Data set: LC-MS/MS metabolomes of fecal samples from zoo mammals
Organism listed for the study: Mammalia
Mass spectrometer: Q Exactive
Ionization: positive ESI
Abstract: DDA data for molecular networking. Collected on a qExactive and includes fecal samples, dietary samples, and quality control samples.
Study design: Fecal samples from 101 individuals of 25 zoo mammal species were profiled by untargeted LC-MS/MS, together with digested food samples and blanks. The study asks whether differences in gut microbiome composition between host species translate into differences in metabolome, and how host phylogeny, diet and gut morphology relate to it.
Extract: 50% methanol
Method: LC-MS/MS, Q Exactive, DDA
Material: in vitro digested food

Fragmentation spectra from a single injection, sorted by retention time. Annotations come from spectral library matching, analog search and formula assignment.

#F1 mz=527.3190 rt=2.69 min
70.0652 : 49 (C4H8N+) / 72.0808 : 29 (C4H10N+) / 86.0966 : 1 / 115.0864 : 1 /
141.1022 : 10 (C7H13N2O+) / 143.1179 : 10 (C7H15N2O+) / 169.0972 : 20 (C8H13N2O2+) / 169.1335 : 90 (C9H17N2O+) /
170.1371 : 3 / 171.1127 : 40 (C8H15N2O2+) / 172.1159 : 1 / 187.1078 : 4 /
189.1233 : 16 (C8H17N2O3+) / 197.1284 : 100 (C10H17N2O2+) / 198.1317 : 4 / 224.1400 : 1 /
240.1348 : 2 / 240.1697 : 2 / 242.1499 : 8 (C11H20N3O3+) / 268.1296 : 3 /
268.1653 : 14 (C13H22N3O3+) / 286.1758 : 69 (C13H24N3O4+) / 287.1786 : 3 / 296.1967 : 3 /
311.2082 : 3 / 339.2023 : 5 (C16H27N4O4+) / 357.2127 : 7 (C16H29N4O5+) / 367.2329 : 2
ID: Ion C24H43N6O7+, likely [M+H]+ of C24H42N6O7; structure open. Likely class: Polypeptides. Estimated probability 0.95.

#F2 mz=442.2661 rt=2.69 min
70.0652 : 100 (C4H8N+) / 71.0685 : 1 / 86.0964 : 9 (C5H12N+) / 115.0866 : 10 (C5H11N2O+) /
116.0707 : 2 / 136.0758 : 4 (C8H10NO+) / 141.1022 : 5 (C7H13N2O+) / 143.0815 : 5 (C6H11N2O2+) /
157.1337 : 1 / 161.0922 : 1 / 169.0971 : 19 (C8H13N2O2+) / 183.1491 : 96 (C10H19N2O+) /
184.1525 : 4 / 185.1279 : 2 / 203.1389 : 21 (C9H19N2O3+) / 211.1439 : 66 (C11H19N2O2+) /
212.1477 : 3 / 229.1547 : 1 / 240.1339 : 12 (C11H18N3O3+) / 282.1811 : 7 (C14H24N3O3+) /
300.1915 : 37 (C14H26N3O4+) / 301.1937 : 3 / 325.2227 : 1 / 353.2175 : 1 /
371.2267 : 1
ID: Ion C20H36N5O6+, likely [M+H]+ of C20H35N5O6; structure open. Estimated probability 0.93.

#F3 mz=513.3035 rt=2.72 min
70.0652 : 60 (C4H8N+) / 72.0808 : 30 (C4H10N+) / 84.0444 : 2 / 86.0964 : 9 (C5H12N+) /
110.0710 : 3 / 115.0867 : 5 (C5H11N2O+) / 129.1021 : 8 (C6H13N2O+) / 136.0753 : 4 /
141.1022 : 30 (C7H13N2O+) / 143.0817 : 4 / 157.0973 : 11 (C7H13N2O2+) / 169.0971 : 100 (C8H13N2O2+) /
169.1334 : 11 (C9H17N2O+) / 170.1009 : 4 / 171.1127 : 3 / 183.1488 : 13 (C10H19N2O+) /
187.1074 : 5 (C8H15N2O3+) / 189.1230 : 8 (C8H17N2O3+) / 197.1284 : 6 (C10H17N2O2+) / 211.1439 : 12 (C11H19N2O2+) /
226.1182 : 5 (C10H16N3O3+) / 228.1338 : 5 (C10H18N3O3+) / 240.1708 : 3 / 246.1452 : 4 /
254.1496 : 6 (C12H20N3O3+) / 256.1649 : 8 (C12H22N3O3+) / 268.1652 : 19 (C13H22N3O3+) / 282.1808 : 3 /
297.1917 : 8 / 299.2071 : 5 (C14H27N4O3+) / 300.1907 : 5 / 325.1869 : 33 (C15H25N4O4+) /
326.1900 : 3 / 327.2026 : 2 / 396.2604 : 11 (C19H34N5O4+) / 424.2551 : 3
ID: Ion C23H41N6O7+, likely [M+H]+ of C23H40N6O7; structure open. Likely class: Polypeptides. Estimated probability 0.97.

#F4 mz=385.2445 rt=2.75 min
70.0652 : 71 (C4H8N+) / 72.0808 : 9 (C4H10N+) / 86.0965 : 1 / 118.0861 : 4 /
141.1022 : 6 (C7H13N2O+) / 143.1178 : 6 (C7H15N2O+) / 169.0972 : 11 (C8H13N2O2+) / 169.1335 : 100 (C9H17N2O+) /
170.1370 : 4 / 171.1126 : 11 (C8H15N2O2+) / 189.1232 : 9 (C8H17N2O3+) / 197.1283 : 39 (C10H17N2O2+) /
198.1313 : 1 / 215.1387 : 1 / 217.1544 : 1 / 268.1654 : 10 (C13H22N3O3+) /
286.1758 : 2 / 288.1913 : 1 / 298.1749 : 1 / 385.2481 : 1 (C18H33N4O5+ precursor)
ID: Ion C18H33N4O5+, likely [M+H]+ of C18H32N4O5; structure open. Likely class: Polypeptides. Estimated probability 0.97.

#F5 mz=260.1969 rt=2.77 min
84.0808 : 100 (C5H10N+) / 85.0840 : 2 / 86.0964 : 6 (C5H12N+) / 101.1073 : 6 (C5H13N2+) /
102.0914 : 1 (C5H12NO+) / 129.1021 : 20 (C6H13N2O+) / 130.0862 : 4 (C6H12NO2+) / 132.1018 : 1 (C6H14NO2+) /
147.1127 : 18 (C6H15N2O2+) / 197.1648 : 2 (C11H21N2O+) / 243.1702 : 14 (C12H23N2O3+) / 260.1967 : 11 (C12H26N3O3+ precursor)
ID: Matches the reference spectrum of H-Lys-Leu-OH. Formula C12H25N3O3, ion [M+H]+, structure CC(C)CC(NC(=O)C(N)CCCCN)C(=O)O. Regioisomers cannot be ruled out by MS2. Class: Carboxylic acids and derivatives.

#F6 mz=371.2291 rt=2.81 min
70.0652 : 91 (C4H8N+) / 72.0809 : 3 / 84.0808 : 9 (C5H10N+) / 86.0964 : 3 /
115.0866 : 12 (C5H11N2O+) / 129.1021 : 3 / 141.1024 : 1 / 143.0813 : 6 (C6H11N2O2+) /
169.0971 : 3 / 183.1490 : 4 / 215.1390 : 18 (C10H19N2O3+) / 229.1546 : 100 (C11H21N2O3+) /
230.1583 : 6
ID: Ion C17H31N4O5+, likely [M+H]+ of C17H30N4O5; structure open. Likely class: Polypeptides. Estimated probability 0.99.
Structure candidates for C17H30N4O5 [M+H]+, most likely first: CCC(C)C(NC(=O)C1CCCN1C(=O)C(C)NC(=O)C(C)N)C(=O)O 13%; CC(C)CC(NC(=O)C1CCCN1C(=O)C(C)NC(=O)C(C)N)C(=O)O 4%; something else 83%

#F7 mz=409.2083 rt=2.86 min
70.0653 : 11 (C4H8N+) / 72.0808 : 6 (C4H10N+) / 84.0808 : 2 / 86.0964 : 100 (C5H12N+) /
87.1000 : 2 / 120.0806 : 3 / 129.1020 : 2 / 136.0757 : 48 (C8H10NO+) /
137.0795 : 2 / 143.1179 : 17 (C7H15N2O+) / 148.0757 : 4 (C9H10NO+) / 171.1128 : 18 (C8H15N2O2+) /
189.1234 : 17 (C8H17N2O3+) / 193.0970 : 9 (C10H13N2O2+) / 221.0919 : 25 (C11H13N2O3+) / 222.0951 : 1 /
246.1450 : 3 / 247.1115 : 3
ID: Ion C19H29N4O6+, likely [M+H]+ of C19H28N4O6; structure open. Estimated probability 0.99.

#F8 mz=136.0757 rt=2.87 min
91.0542 : 100 (C7H7+) / 92.0575 : 4 / 107.0491 : 3 / 108.0807 : 1 /
109.0648 : 3 / 118.0651 : 5 (C8H8N+) / 119.0492 : 65 (C8H7O+) / 120.0524 : 3 /
136.0757 : 90 (C8H10NO+ precursor)
ID: Ion formula C8H10NO+; adduct and structure open. Possibly formed in the source. Estimated probability 1.00.

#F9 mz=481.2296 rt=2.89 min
72.0809 : 5 (C4H10N+) / 74.0600 : 2 / 86.0965 : 1 / 101.0710 : 5 (C4H9N2O+) /
120.0808 : 100 (C8H10N+) / 121.0843 : 3 / 128.1069 : 2 / 129.1022 : 2 /
134.0448 : 2 / 136.0757 : 9 (C8H10NO+) / 173.1285 : 75 (C8H17N2O2+) / 174.1322 : 3 /
201.1233 : 20 (C9H17N2O3+) / 219.1486 : 2 / 263.1032 : 1 / 281.1130 : 20 (C13H17N2O5+) /
282.1161 : 2
ID: Ion C22H33N4O8+, likely [M+H]+ of C22H32N4O8; structure open. Estimated probability 0.99.
Structure candidates for C22H32N4O8 [M+H]+, most likely first: CC(C)CC(NC(=O)C(N)CO)C(=O)NC(Cc1ccccc1)C(=O)NC(CC(=O)O)C(=O)O (in silico) 15%; CCC(C)C(NC(=O)C(N)CO)C(=O)NC(Cc1ccccc1)C(=O)NC(CC(=O)O)C(=O)O (in silico) 6%; something else 79%

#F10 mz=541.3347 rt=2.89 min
70.0652 : 100 (C4H8N+) / 72.0808 : 31 (C4H10N+) / 86.0964 : 45 (C5H12N+) / 141.1021 : 17 (C7H13N2O+) /
143.1178 : 9 (C7H15N2O+) / 157.1333 : 10 (C8H17N2O+) / 169.0970 : 35 (C8H13N2O2+) / 169.1335 : 75 (C9H17N2O+) /
170.1367 : 4 / 171.1127 : 33 (C8H15N2O2+) / 183.1491 : 100 (C10H19N2O+) / 184.1527 : 4 /
185.1284 : 37 (C9H17N2O2+) / 189.1231 : 14 (C8H17N2O3+) / 197.1283 : 83 (C10H17N2O2+) / 203.1389 : 16 (C9H19N2O3+) /
211.1438 : 79 (C11H19N2O2+) / 212.1473 : 4 / 213.1588 : 4 (C11H21N2O2+) / 215.1387 : 17 (C10H19N2O3+) /
230.1131 : 10 (C9H16N3O4+) / 240.1345 : 4 (C11H18N3O3+) / 242.1496 : 7 (C11H20N3O3+) / 256.1651 : 13 (C12H22N3O3+) /
268.1291 : 5 (C12H18N3O4+) / 268.1651 : 12 (C13H22N3O3+) / 282.1808 : 10 (C14H24N3O3+) / 286.1758 : 61 (C13H24N3O4+) /
300.1914 : 53 (C14H26N3O4+) / 301.1949 : 4 / 310.2119 : 5 (C16H28N3O3+) / 339.2024 : 6 (C16H27N4O4+) /
353.2159 : 5 / 357.2134 : 6 (C16H29N4O5+) / 371.2287 : 5 (C17H31N4O5+) / 381.2468 : 4
ID: Ion C25H45N6O7+, likely [M+H]+ of C25H44N6O7; structure open. Estimated probability 0.94.

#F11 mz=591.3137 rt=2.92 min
70.0652 : 86 (C4H8N+) / 72.0808 : 5 (C4H10N+) / 86.0963 : 3 / 115.0866 : 2 /
118.0865 : 2 / 136.0757 : 17 (C8H10NO+) / 141.1022 : 41 (C7H13N2O+) / 143.0815 : 10 (C6H11N2O2+) /
143.1179 : 4 / 169.0971 : 100 (C8H13N2O2+) / 170.1004 : 3 / 171.0760 : 1 /
186.1238 : 1 / 187.1080 : 3 / 189.1233 : 14 (C8H17N2O3+) / 197.1284 : 1 /
207.1128 : 17 (C11H15N2O2+) / 214.1185 : 22 (C9H16N3O3+) / 215.1391 : 7 (C10H19N2O3+) / 233.1280 : 2 /
235.1076 : 32 (C12H15N2O3+) / 236.1109 : 2 / 240.1342 : 9 (C11H18N3O3+) / 261.1230 : 4 /
268.1653 : 4 / 279.1337 : 23 (C14H19N2O4+) / 280.1364 : 1 / 285.1928 : 2 /
286.1759 : 57 (C13H24N3O4+) / 287.1793 : 3 / 288.1348 : 1 / 306.1450 : 7 (C15H20N3O4+) /
311.1711 : 1 / 332.1602 : 3 / 357.2130 : 6 (C16H29N4O5+) / 403.1970 : 2
ID: Ion C28H43N6O8+, likely [M+H]+ of C28H42N6O8; structure open. Likely class: Polypeptides. Estimated probability 0.95.
Structure candidates for C28H42N6O8 [M+H]+, most likely first: CC(NC(=O)C(N)Cc1ccc(O)cc1)C(=O)NC(C)C(=O)N1CCCC1C(=O)NC(C)C(=O)NC(C(=O)O)C(C)C (in silico) 14%; something else 86%

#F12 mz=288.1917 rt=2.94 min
55.0546 : 5 (C4H7+) / 72.0809 : 100 (C4H10N+) / 73.0843 : 1 / 86.0964 : 22 (C5H12N+) /
129.1022 : 67 (C6H13N2O+) / 130.1060 : 1 / 132.1019 : 20 (C6H14NO2+) / 143.1179 : 13 (C7H15N2O+) /
157.0972 : 17 (C7H13N2O2+) / 171.1130 : 2 / 189.1233 : 24 (C8H17N2O3+)
ID: Ion C13H26N3O4+, likely [M+H]+ of C13H25N3O4; structure open. Likely class: Polypeptides. Estimated probability 0.99.
Structure candidates for C13H25N3O4 [M+H]+, most likely first: Val-Gly-Ile, CCC(C)C(NC(=O)CNC(=O)C(N)C(C)C)C(=O)O 36%; Val-Gly-Leu, CC(C)CC(NC(=O)CNC(=O)C(N)C(C)C)C(=O)O 9%; something else 55%

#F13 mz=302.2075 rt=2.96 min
55.0547 : 2 / 70.0653 : 14 (C4H8N+) / 72.0808 : 84 (C4H10N+) / 73.0842 : 1 /
86.0964 : 17 (C5H12N+) / 132.1019 : 16 (C6H14NO2+) / 143.1179 : 100 (C7H15N2O+) / 144.1214 : 3 /
157.1337 : 9 (C8H17N2O+) / 171.1128 : 23 (C8H15N2O2+) / 185.1283 : 1 / 188.0706 : 1 /
203.1390 : 17 (C9H19N2O3+) / 231.1703 : 2
ID: Ion C14H28N3O4+, likely [M+H]+ of C14H27N3O4; structure open. Estimated probability 0.99.
Structure candidates for C14H27N3O4 [M+H]+, most likely first: Ala-Val-Ile, CCC(C)C(NC(=O)C(NC(=O)C(C)N)C(C)C)C(=O)O 18%; Ala-Val-Leu, CC(C)CC(NC(=O)C(NC(=O)C(C)N)C(C)C)C(=O)O 12%; something else 70%

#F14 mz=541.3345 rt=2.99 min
70.0652 : 79 (C4H8N+) / 71.0686 : 1 / 72.0808 : 19 (C4H10N+) / 86.0964 : 23 (C5H12N+) /
136.0760 : 4 (C8H10NO+) / 141.1022 : 11 (C7H13N2O+) / 143.1180 : 12 (C7H15N2O+) / 153.0661 : 2 /
169.0970 : 22 (C8H13N2O2+) / 169.1334 : 3 / 171.1128 : 49 (C8H15N2O2+) / 183.1492 : 100 (C10H19N2O+) /
184.1523 : 4 / 185.1292 : 2 / 187.1079 : 9 (C8H15N2O3+) / 197.1286 : 8 (C10H17N2O2+) /
199.1804 : 4 (C11H23N2O+) / 203.1390 : 24 (C9H19N2O3+) / 204.1412 : 1 / 211.1440 : 89 (C11H19N2O2+) /
212.1470 : 4 / 224.1404 : 1 / 227.1751 : 2 / 229.1547 : 13 (C11H21N2O3+) /
239.1750 : 2 / 240.1345 : 4 (C11H18N3O3+) / 242.1496 : 14 (C11H20N3O3+) / 268.1291 : 3 /
268.1650 : 4 (C13H22N3O3+) / 279.1333 : 3 / 282.1808 : 11 (C14H24N3O3+) / 300.1917 : 72 (C14H26N3O4+) /
301.1940 : 4 / 310.2121 : 4 (C16H28N3O3+) / 339.2036 : 4 / 371.2314 : 5
ID: Ion C25H45N6O7+, likely [M+H]+ of C25H44N6O7; structure open. Likely class: Polypeptides. Estimated probability 0.97.

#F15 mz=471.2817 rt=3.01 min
70.0653 : 62 (C4H8N+) / 72.0808 : 2 / 86.0965 : 38 (C5H12N+) / 129.1021 : 1 /
148.0604 : 10 (C5H10NO4+) / 169.0975 : 1 / 171.1129 : 1 / 183.1492 : 100 (C10H19N2O+) /
184.1529 : 3 / 185.1284 : 2 / 199.1803 : 8 (C11H23N2O+) / 203.1026 : 2 /
211.1440 : 58 (C11H19N2O2+) / 212.1474 : 3 / 215.1393 : 5 (C10H19N2O3+) / 216.1422 : 1 /
227.1750 : 5 (C12H23N2O2+) / 229.1540 : 4 / 261.1444 : 20 (C11H21N2O5+) / 324.2268 : 2
ID: Ion C22H39N4O7+, likely [M+H]+ of C22H38N4O7; structure open. Estimated probability 0.95.

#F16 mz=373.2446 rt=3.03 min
69.0700 : 2 / 75.0553 : 3 / 86.0964 : 100 (C5H12N+) / 87.0997 : 2 /
143.1179 : 32 (C7H15N2O+) / 171.1128 : 10 (C8H15N2O2+) / 203.1390 : 16 (C9H19N2O3+)
ID: Ion C17H33N4O5+, likely [M+H]+ of C17H32N4O5; structure open. Estimated probability 0.98.
Structure candidates for C17H32N4O5 [M+H]+, most likely first: CCC(C)C(NC(=O)CN)C(=O)NC(CC(C)C)C(=O)NC(C)C(=O)O 7%; CCC(C)C(NC(=O)C(C)NC(=O)C(NC(=O)CN)C(C)CC)C(=O)O (in silico) 5%; something else 88%

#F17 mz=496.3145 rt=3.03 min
70.0652 : 35 (C4H8N+) / 72.0809 : 3 / 74.0600 : 1 / 86.0964 : 5 (C5H12N+) /
120.0807 : 1 / 169.1335 : 3 / 183.1492 : 64 (C10H19N2O+) / 184.1526 : 2 /
187.1076 : 52 (C8H15N2O3+) / 188.1110 : 2 / 197.1284 : 4 / 205.0973 : 1 /
211.1440 : 100 (C11H19N2O2+) / 212.1474 : 5 / 215.1389 : 3 / 286.1759 : 6 (C13H24N3O4+) /
289.1374 : 1 / 310.2123 : 8 (C16H28N3O3+)
ID: Ion C24H42N5O6+, likely [M+H]+ of C24H41N5O6; structure open. Likely class: Polypeptides. Estimated probability 0.98.
Structure candidates for C24H41N5O6 [M+H]+, most likely first: CCC(C)C(N)C(=O)N1CCCC1C(=O)NC(C(=O)N1CCCC1C(=O)NC(C)C(=O)O)C(C)C (in silico) 12%; CC(C)CC(N)C(=O)N1CCCC1C(=O)NC(C(=O)N1CCCC1C(=O)NC(C)C(=O)O)C(C)C (in silico) 8%; something else 80%

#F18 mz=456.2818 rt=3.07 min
70.0652 : 57 (C4H8N+) / 71.0686 : 1 / 72.0808 : 2 / 86.0964 : 8 (C5H12N+) /
128.1069 : 2 / 129.1022 : 16 (C6H13N2O+) / 132.1021 : 2 / 141.1022 : 10 (C7H13N2O+) /
143.1181 : 2 / 157.0972 : 25 (C7H13N2O2+) / 158.1005 : 1 / 169.0971 : 17 (C8H13N2O2+) /
171.1126 : 3 / 183.1134 : 3 / 183.1490 : 7 (C10H19N2O+) / 187.1077 : 2 /
210.1234 : 2 / 211.1438 : 2 / 215.1389 : 12 (C10H19N2O3+) / 228.1338 : 3 /
229.1546 : 100 (C11H21N2O3+) / 230.1580 : 6 / 300.1919 : 6 (C14H26N3O4+)
ID: Ion C21H38N5O6+, likely [M+H]+ of C21H37N5O6; structure open. Likely class: Polypeptides. Estimated probability 0.92.
